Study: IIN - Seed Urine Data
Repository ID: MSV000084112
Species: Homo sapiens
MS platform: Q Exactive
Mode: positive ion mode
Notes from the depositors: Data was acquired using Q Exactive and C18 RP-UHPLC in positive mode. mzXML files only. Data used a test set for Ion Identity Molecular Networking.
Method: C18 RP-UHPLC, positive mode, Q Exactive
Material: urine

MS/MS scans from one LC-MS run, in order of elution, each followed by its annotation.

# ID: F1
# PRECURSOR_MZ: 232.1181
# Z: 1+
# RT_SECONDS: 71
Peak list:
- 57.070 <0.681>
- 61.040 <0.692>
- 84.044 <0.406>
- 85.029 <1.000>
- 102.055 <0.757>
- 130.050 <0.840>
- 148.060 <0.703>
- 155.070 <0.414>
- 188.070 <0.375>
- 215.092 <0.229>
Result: C10H18NO5+; most likely C10H17NO5 as [M+H]+. No structure assigned. (p = 0.98).
Possible structures for C10H17NO5 [M+H]+ (probability): CC(C)CC(=O)NC(CCC(=O)O)C(=O)O (0.11); other (0.89)

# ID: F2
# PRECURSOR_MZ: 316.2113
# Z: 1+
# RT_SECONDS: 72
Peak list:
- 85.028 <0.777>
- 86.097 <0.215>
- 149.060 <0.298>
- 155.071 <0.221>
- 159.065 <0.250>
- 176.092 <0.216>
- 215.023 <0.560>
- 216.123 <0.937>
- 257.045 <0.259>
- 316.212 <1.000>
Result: [M+H]+ of CAR 9:1;O, C16H29NO5 (rule-based lipid annotation).

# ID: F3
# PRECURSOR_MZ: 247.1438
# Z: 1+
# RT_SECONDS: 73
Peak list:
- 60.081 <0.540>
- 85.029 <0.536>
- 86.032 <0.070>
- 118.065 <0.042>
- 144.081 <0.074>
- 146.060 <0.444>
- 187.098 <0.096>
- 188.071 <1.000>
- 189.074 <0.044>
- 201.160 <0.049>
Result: C14H18N2O2, [M+H]+: Hypaphorine or an isomer (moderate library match). C[N+](C)(C)C(Cc1c[nH]c2ccccc12)C(=O)[O-]
